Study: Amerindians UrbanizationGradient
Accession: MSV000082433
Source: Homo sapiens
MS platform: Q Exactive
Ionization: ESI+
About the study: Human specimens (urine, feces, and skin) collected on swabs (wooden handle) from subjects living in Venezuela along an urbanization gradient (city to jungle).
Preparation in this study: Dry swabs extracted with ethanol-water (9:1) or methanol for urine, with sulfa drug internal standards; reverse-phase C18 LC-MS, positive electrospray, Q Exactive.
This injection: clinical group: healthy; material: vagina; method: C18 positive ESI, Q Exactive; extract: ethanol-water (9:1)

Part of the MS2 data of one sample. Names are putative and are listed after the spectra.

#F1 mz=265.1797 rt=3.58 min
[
265.1783  259 = C16H25O3+ (precursor)
247.1689  172 = C16H23O2+ loss of H2O
247.1327  108
161.0966  131 = C11H13O+
159.1171  144 = C12H15+
155.1068  396 = C9H15O2+
149.0962  135 = C10H13O+
137.0964  119 = C9H13O+
135.1171  102 = C10H15+
133.1013  170
127.1119  999 = C8H15O+
121.1016  116
119.0855  124 = C9H11+
109.1013  138 = C8H13+
109.0650  108 = C7H9O+
107.0857  142 = C8H11+
99.0442  131 = C5H7O2+
95.0856  188 = C7H11+
95.0492  159 = C6H7O+
93.0701  222 = C7H9+
81.0701  164 = C6H9+
71.0495  294 = C4H7O+
]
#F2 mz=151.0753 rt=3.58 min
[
151.0755  999 = C9H11O2+ (precursor)
133.1017  130
133.0649  196 = C9H9O+ loss of H2O
128.0193  265
123.0806  413
122.0192  75
113.9638  76
109.1013  105
109.0649  630 = C7H9O+ loss of C2H2O
107.0857  135 = C8H11+ loss of CO2
105.0700  307 = C8H9+ loss of CH2O2
105.0337  105 = C7H5O+ loss of C2H6O
100.0244  153
95.0856  334 = C7H11+ loss of C2O2
93.0700  338 = C7H9+ loss of C2H2O2
91.0545  183 = C7H7+ loss of C2H4O2
88.0233  240
87.0042  229
81.0701  206 = C6H9+ loss of C3H2O2
79.0546  74 = C6H7+ loss of C3H4O2
69.0339  270 = C4H5O+ loss of C5H6O
67.0546  150 = C5H7+ loss of C4H4O2
]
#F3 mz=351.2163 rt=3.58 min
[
351.2151  999 = C20H31O5+ (precursor)
333.2054  219 = C20H29O4+ loss of H2O
315.1952  133 = C20H27O3+ loss of 2 H2O
293.1746  192 = C17H25O4+ loss of C3H6O
209.1173  173 = C12H17O3+
189.1275  110 = C13H17O+
183.1017  208 = C10H15O3+
167.1067  111 = C10H15O2+
165.0910  109 = C10H13O2+
149.0963  112 = C10H13O+
147.1168  103 = C11H15+
125.0962  191
125.0597  102 = C7H9O2+
123.0806  110
121.1012  97
107.0857  144 = C8H11+
101.0598  286 = C5H9O2+
99.0442  252 = C5H7O2+
95.0857  129 = C7H11+
93.0699  137 = C7H9+
81.0701  96 = C6H9+
60.0449  105
]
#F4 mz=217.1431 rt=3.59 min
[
217.1434  578 = C11H21O4+ (precursor)
163.1124  106 = C11H15O+ loss of 3 H2O
153.1276  598 = C10H17O+ loss of CH2O2 + H2O
135.1169  999 = C10H15+ loss of CH6O4
125.0962  85
121.1012  98
111.1168  107 = C8H15+
111.0805  104 = C7H11O+
109.1014  101 = C8H13+
107.0856  309 = C8H11+
97.1012  125 = C7H13+
97.0649  313 = C6H9O+
95.0856  227 = C7H11+
93.0700  195 = C7H9+
83.0858  165 = C6H11+
81.0701  249 = C6H9+
79.0545  119 = C6H7+
71.0495  131 = C4H7O+
69.0703  453 = C5H9+
67.0546  115 = C5H7+
57.0340  119 = C3H5O+
55.0548  138 = C4H7+
]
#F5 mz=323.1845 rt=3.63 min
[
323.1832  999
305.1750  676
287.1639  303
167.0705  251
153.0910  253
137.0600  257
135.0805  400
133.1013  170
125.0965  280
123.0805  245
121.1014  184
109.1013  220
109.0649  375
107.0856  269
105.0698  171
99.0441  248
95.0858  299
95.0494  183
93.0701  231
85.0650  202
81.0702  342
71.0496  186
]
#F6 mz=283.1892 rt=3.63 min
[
283.1890  999 = C16H27O4+ (precursor)
265.1806  180 = C16H25O3+ loss of H2O
265.1393  184
247.1695  221 = C16H23O2+ loss of 2 H2O
137.0966  163 = C9H13O+
125.0960  193
123.0808  213
121.1014  203
119.0858  188 = C9H11+
109.1014  194 = C8H13+
109.0649  150 = C7H9O+
107.0857  283 = C8H11+
101.0598  149 = C5H9O2+
99.0806  150 = C6H11O+
99.0442  297 = C5H7O2+
97.0648  150 = C6H9O+
95.0857  368 = C7H11+
95.0496  160 = C6H7O+
93.0700  240 = C7H9+
85.0651  299 = C5H9O+
81.0702  345 = C6H9+
71.0496  182 = C4H7O+
]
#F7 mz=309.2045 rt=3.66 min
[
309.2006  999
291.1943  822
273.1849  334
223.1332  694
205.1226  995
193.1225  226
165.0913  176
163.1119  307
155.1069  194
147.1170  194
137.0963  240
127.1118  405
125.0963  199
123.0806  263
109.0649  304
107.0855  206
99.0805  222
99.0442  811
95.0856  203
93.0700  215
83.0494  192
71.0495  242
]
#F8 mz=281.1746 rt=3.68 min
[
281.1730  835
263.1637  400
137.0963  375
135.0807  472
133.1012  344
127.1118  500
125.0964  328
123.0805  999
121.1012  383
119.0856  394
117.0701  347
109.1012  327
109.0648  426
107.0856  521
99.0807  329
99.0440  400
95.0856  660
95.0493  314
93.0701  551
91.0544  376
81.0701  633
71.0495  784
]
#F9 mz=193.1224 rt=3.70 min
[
193.1225  492 = C12H17O2+ (precursor)
175.1484  600
175.1122  249 = C12H15O+ loss of H2O
161.0603  281
151.1123  146 = C10H15O+ loss of C2H2O
147.1171  489 = C11H15+ loss of CH2O2
135.1170  886 = C10H15+ loss of C2H2O2
135.0807  218 = C9H11O+ loss of C3H6O
135.0443  185 = C8H7O2+ loss of C4H10
133.1013  999
133.0650  275 = C9H9O+ loss of C3H8O
121.1013  147
119.0857  414 = C9H11+ loss of C3H6O2
109.1016  125 = C8H13+ loss of C4H4O2
107.9600  233
107.0857  313 = C8H11+ loss of C4H6O2
105.0700  470 = C8H9+ loss of C4H8O2
99.0442  221 = C5H7O2+ loss of C7H10
95.0854  174 = C7H11+ loss of C5H6O2
93.0701  343 = C7H9+
91.0543  129 = C7H7+
81.0701  192 = C6H9+
]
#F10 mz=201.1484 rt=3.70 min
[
201.1483  387 = C11H21O3+ (precursor)
165.1279  138 = C11H17O+ loss of 2 H2O
159.1173  152
149.9849  164
147.1170  384 = C11H15+ loss of 3 H2O
145.1014  137
137.1326  451 = C10H17+ loss of CH2O2 + H2O
131.9744  313
121.1012  189
119.0858  180 = C9H11+ loss of C2H10O3
109.1013  238 = C8H13+ loss of C3H8O3
107.0856  244 = C8H11+ loss of C3H10O3
105.0700  239 = C8H9+ loss of C3H12O3
97.1013  246 = C7H13+
95.0858  732 = C7H11+
93.0701  140 = C7H9+
85.0650  165 = C5H9O+
83.0858  401 = C6H11+
81.0702  999 = C6H9+
69.0703  176 = C5H9+
67.0547  141 = C5H7+
55.0548  223 = C4H7+
]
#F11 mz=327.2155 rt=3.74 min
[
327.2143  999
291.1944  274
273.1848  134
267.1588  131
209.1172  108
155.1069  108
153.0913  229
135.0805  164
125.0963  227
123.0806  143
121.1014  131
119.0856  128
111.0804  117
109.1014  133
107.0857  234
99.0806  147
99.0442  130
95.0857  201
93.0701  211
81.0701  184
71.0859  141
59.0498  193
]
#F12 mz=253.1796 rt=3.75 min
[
235.1694  701 = C15H23O2+ loss of H2O
217.1584  414 = C15H21O+ loss of 2 H2O
149.0962  448 = C10H13O+
147.1167  564 = C11H15+
143.1070  803 = C8H15O2+
137.0962  488 = C9H13O+
133.1012  584
125.0963  967
121.1013  460
119.0858  512 = C9H11+
111.0806  434 = C7H11O+
109.1014  685 = C8H13+
109.0649  610 = C7H9O+
107.0857  990 = C8H11+
105.0700  445 = C8H9+
95.0857  834 = C7H11+
93.0700  637 = C7H9+
85.0652  559 = C5H9O+
81.0702  999 = C6H9+
71.0495  464 = C4H7O+
69.0704  407 = C5H9+
57.0704  400 = C4H9+
]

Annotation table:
F1 (265.1797): The ion is C16H25O3+.
F2 (151.0753): The ion is C9H11O2+.
F3 (351.2163): The ion is C20H31O5+.
F4 (217.1431): The ion is C11H21O4+.
F5 (323.1845): No confident match or formula.
F6 (283.1892): The ion is C16H27O4+.
F7 (309.2045): No confident match or formula.
F8 (281.1746): Unassigned.
F9 (193.1224): The ion is C12H17O2+.
F10 (201.1484): Likely formula C11H20O3 ([M+H]+, ion C11H21O3+).
Ranked candidates for C11H20O3 [M+H]+: 9-acetyl pelargonic acid, CC(=O)CCCCCCCCC(=O)O, p=27% | not listed, p=73%
F11 (327.2155): No annotation.
F12 (253.1796): Likely formula C15H24O3 ([M+H]+, ion C15H25O3+).
